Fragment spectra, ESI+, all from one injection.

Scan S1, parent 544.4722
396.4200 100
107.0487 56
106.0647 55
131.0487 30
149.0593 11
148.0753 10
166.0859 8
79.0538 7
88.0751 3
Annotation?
C35H62NO3+ fits the precursor and fragments; [M+H]+ of C35H61NO3. Structure not assigned. Retention time: 1061 s.
Peak formulas, by exact mass: 396.4200 = C26H54NO+ loss of C9H8O2; 166.0859 = C9H12NO2+; 149.0593 = C9H9O2+; 148.0753 = C9H10NO+; 131.0487 = C9H7O+; 107.0487 = C7H7O+; 106.0647 = C7H8N+; 79.0538 = C6H7+

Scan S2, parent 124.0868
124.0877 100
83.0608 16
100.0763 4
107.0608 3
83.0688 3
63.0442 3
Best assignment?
Ion formula C6H10N3+; adduct and structure open. Retention time: 1063 s.
Peak formulas, by exact mass: 124.0877 = precursor; 107.0608 = C6H7N2+ loss of NH3; 83.0608 = C4H7N2+ loss of C2H3N

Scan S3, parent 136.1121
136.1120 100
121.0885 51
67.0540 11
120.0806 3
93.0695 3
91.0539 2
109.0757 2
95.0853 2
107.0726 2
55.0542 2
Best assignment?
Ion formula C9H14N+; adduct and structure open. Retention time: 1064 s.
Peak formulas, by exact mass: 136.1120 = precursor; 121.0885 = C8H11N+•; 120.0806 = C8H10N+ loss of CH4; 93.0695 = C7H9+ loss of C2H5N; 91.0539 = C7H7+ loss of C2H7N; 67.0540 = C5H7+ loss of C4H7N

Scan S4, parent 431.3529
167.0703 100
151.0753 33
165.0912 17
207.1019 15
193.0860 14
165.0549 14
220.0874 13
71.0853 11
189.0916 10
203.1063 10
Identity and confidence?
Ion formula C28H47O3+; adduct and structure open. Retention time: 1065 s.
Peak formulas, by exact mass: 207.1019 = C12H15O3+; 203.1063 = C13H15O2+; 193.0860 = C11H13O3+; 189.0916 = C12H13O2+; 167.0703 = C9H11O3+; 165.0912 = C10H13O2+; 165.0549 = C9H9O3+; 151.0753 = C9H11O2+; 71.0853 = C5H11+

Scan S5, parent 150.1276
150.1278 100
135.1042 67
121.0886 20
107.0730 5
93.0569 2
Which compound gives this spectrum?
Ion formula C10H16N+; adduct and structure open. Retention time: 1065 s.
Peak formulas, by exact mass: 150.1278 = precursor; 135.1042 = C9H13N+•; 121.0886 = C8H11N+•

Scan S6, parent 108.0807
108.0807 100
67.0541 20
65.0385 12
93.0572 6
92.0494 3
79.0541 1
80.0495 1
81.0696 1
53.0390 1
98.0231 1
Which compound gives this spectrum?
Ion formula C7H10N+; adduct and structure open. Likely class: Pyridines and derivatives. Retention time: 1065 s.
Peak formulas, by exact mass: 108.0807 = precursor; 93.0572 = C6H7N+•; 92.0494 = C6H6N+ loss of CH4; 80.0495 = C5H6N+ loss of C2H4; 79.0541 = C6H7+ loss of CH3N; 67.0541 = C5H7+ loss of C2H3N; 65.0385 = C5H5+ loss of C2H5N

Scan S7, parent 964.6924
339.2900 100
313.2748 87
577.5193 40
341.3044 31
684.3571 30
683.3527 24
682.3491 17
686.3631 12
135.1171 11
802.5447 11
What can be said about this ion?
Level 3: DGDG 18:0_18:1 | C51H94O15 | [M+NH4]+. Retention time: 1067 s.
Peak formulas, by exact mass: 802.5447 = C43H78O13+•; 577.5193 = C37H69O4+; 341.3044 = C21H41O3+; 339.2900 = C21H39O3+; 135.1171 = C10H15+

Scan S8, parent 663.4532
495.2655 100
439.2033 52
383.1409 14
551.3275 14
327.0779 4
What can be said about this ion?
Unknown. Retention time: 1073 s.

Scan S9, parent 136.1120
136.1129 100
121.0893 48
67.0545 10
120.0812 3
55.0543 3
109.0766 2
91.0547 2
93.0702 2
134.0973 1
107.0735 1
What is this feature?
Ion formula C9H14N+; adduct and structure open. Retention time: 1079 s.
Peak formulas, by exact mass: 136.1129 = precursor; 121.0893 = C8H11N+•; 120.0812 = C8H10N+ loss of CH4; 93.0702 = C7H9+ loss of C2H5N; 91.0547 = C7H7+ loss of C2H7N; 67.0545 = C5H7+ loss of C4H7N; 55.0543 = C4H7+ loss of C5H7N

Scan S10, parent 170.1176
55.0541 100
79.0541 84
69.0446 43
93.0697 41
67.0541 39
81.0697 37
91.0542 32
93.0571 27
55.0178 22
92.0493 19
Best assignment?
Ion formula C9H16NO2+; adduct and structure open. Retention time: 1080 s.
Peak formulas, by exact mass: 93.0697 = C7H9+ loss of C2H7NO2; 93.0571 = C6H7N+•; 92.0493 = C6H6N+ loss of C3H10O2; 91.0542 = C7H7+ loss of C2H9NO2; 81.0697 = C6H9+ loss of C3H7NO2; 79.0541 = C6H7+ loss of C3H9NO2; 67.0541 = C5H7+ loss of C4H9NO2; 55.0541 = C4H7+ loss of C5H9NO2; 55.0178 = C3H3O+ loss of C6H13NO
Ranked candidates for C9H15NO2 [M+H]+: 0.10 azecane-2,10-dione, O=C1CCCCCCCC(=O)N1; 0.90 something else

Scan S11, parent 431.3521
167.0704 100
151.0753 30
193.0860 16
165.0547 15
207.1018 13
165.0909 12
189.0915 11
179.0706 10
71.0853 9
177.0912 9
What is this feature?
Ion formula C28H47O3+; adduct and structure open. Retention time: 1081 s.
Peak formulas, by exact mass: 207.1018 = C12H15O3+; 193.0860 = C11H13O3+; 189.0915 = C12H13O2+; 179.0706 = C10H11O3+; 177.0912 = C11H13O2+; 167.0704 = C9H11O3+; 165.0909 = C10H13O2+; 165.0547 = C9H9O3+; 151.0753 = C9H11O2+; 71.0853 = C5H11+

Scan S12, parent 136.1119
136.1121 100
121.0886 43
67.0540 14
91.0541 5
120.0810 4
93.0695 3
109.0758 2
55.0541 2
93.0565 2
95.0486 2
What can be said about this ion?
Ion formula C9H14N+; adduct and structure open. Retention time: 1089 s.
Peak formulas, by exact mass: 136.1121 = precursor; 121.0886 = C8H11N+•; 120.0810 = C8H10N+ loss of CH4; 93.0695 = C7H9+ loss of C2H5N; 91.0541 = C7H7+ loss of C2H7N; 67.0540 = C5H7+ loss of C4H7N; 55.0541 = C4H7+ loss of C5H7N

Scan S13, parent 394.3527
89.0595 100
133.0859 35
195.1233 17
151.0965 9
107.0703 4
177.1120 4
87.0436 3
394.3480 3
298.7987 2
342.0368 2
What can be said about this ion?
Likely formula C21H44O5 ([M+NH4]+, ion C21H48NO5+). Likely class: Organooxygen compounds. Retention time: 1091 s.
Peak formulas, by exact mass: 394.3480 = precursor; 195.1233 = C8H19O5+ loss of C13H29N; 151.0965 = C6H15O4+; 107.0703 = C4H11O3+
Ranked candidates for C21H44O5 [M+NH4]+: 0.13 2-[2-[2-(2-tridecoxyethoxy)ethoxy]ethoxy]ethanol, CCCCCCCCCCCCCOCCOCCOCCOCCO; 0.06 2-[2-[2-(2-tridecan-7-yloxyethoxy)ethoxy]ethoxy]ethanol, CCCCCCC(CCCCCC)OCCOCCOCCOCCO; 0.04 CCCCCCCCCCCC(C)OCCOCCOCCOCCO (in silico); 0.77 something else

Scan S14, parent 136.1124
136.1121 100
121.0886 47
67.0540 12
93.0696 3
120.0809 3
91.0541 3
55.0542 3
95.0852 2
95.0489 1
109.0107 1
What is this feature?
Ion formula C9H14N+; adduct and structure open. Retention time: 1092 s.
Peak formulas, by exact mass: 136.1121 = precursor; 121.0886 = C8H11N+•; 120.0809 = C8H10N+ loss of CH4; 95.0852 = C7H11+ loss of C2H3N; 93.0696 = C7H9+ loss of C2H5N; 91.0541 = C7H7+ loss of C2H7N; 67.0540 = C5H7+ loss of C4H7N; 55.0542 = C4H7+ loss of C5H7N

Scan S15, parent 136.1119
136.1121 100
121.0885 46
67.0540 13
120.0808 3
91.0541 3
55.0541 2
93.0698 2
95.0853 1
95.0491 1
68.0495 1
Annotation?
Ion formula C9H14N+; adduct and structure open. Retention time: 1096 s.
Peak formulas, by exact mass: 136.1121 = precursor; 121.0885 = C8H11N+•; 120.0808 = C8H10N+ loss of CH4; 93.0698 = C7H9+ loss of C2H5N; 91.0541 = C7H7+ loss of C2H7N; 67.0540 = C5H7+ loss of C4H7N; 55.0541 = C4H7+ loss of C5H7N

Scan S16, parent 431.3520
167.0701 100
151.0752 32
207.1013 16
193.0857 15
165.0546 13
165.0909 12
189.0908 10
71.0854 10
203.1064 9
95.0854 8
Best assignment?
Ion formula C28H47O3+; adduct and structure open. Likely class: Prenol lipids. Retention time: 1096 s.
Peak formulas, by exact mass: 207.1013 = C12H15O3+; 203.1064 = C13H15O2+; 193.0857 = C11H13O3+; 189.0908 = C12H13O2+; 167.0701 = C9H11O3+; 165.0909 = C10H13O2+; 165.0546 = C9H9O3+; 151.0752 = C9H11O2+; 95.0854 = C7H11+; 71.0854 = C5H11+

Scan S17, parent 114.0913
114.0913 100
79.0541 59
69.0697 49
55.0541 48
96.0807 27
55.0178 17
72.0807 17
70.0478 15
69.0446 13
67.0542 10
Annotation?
Ion formula C6H12NO+; adduct and structure open. Retention time: 1102 s.
Peak formulas, by exact mass: 114.0913 = precursor; 96.0807 = C6H10N+ loss of H2O; 79.0541 = C6H7+ loss of H2O + NH3; 72.0807 = C4H10N+ loss of C2H2O; 69.0697 = C5H9+ loss of CH3NO; 67.0542 = C5H7+ loss of CH5NO; 55.0541 = C4H7+ loss of C2H5NO; 55.0178 = C3H3O+ loss of C3H9N

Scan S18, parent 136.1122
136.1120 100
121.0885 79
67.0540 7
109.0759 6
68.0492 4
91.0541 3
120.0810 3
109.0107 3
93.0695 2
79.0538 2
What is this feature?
Ion formula C9H14N+; adduct and structure open. Retention time: 1102 s.
Peak formulas, by exact mass: 136.1120 = precursor; 121.0885 = C8H11N+•; 68.0492 = C4H6N+ loss of C5H8; 67.0540 = C5H7+ loss of C4H7N

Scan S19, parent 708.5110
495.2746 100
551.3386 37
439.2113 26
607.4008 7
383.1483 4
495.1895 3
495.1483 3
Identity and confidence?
No annotation. Retention time: 1103 s.

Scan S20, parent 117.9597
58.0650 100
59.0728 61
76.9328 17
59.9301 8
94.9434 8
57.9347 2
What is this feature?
No confident match or formula. Retention time: 1133 s.

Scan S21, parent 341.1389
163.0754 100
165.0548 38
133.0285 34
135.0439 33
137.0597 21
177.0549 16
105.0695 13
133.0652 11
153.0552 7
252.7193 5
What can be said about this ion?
Ion formula C20H21O5+; adduct and structure open. Retention time: 1141 s.
Peak formulas, by exact mass: 177.0549 = C10H9O3+ loss of C10H12O2; 165.0548 = C9H9O3+ loss of C11H12O2; 163.0754 = C10H11O2+ loss of C10H10O3; 153.0552 = C8H9O3+ loss of C12H12O2; 137.0597 = C8H9O2+; 135.0439 = C8H7O2+; 133.0652 = C9H9O+; 133.0285 = C8H5O2+; 105.0695 = C8H9+

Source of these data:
Organism: Piper
Mass spectrometer: Orbitrap ID-X
Preparation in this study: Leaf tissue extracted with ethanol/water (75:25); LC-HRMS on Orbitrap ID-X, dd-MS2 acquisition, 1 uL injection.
Material: leaf
Extract: ethanol/water 75:25
Method: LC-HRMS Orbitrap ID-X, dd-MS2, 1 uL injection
Title: Piper Plants LC-HRMS Screening
Tags: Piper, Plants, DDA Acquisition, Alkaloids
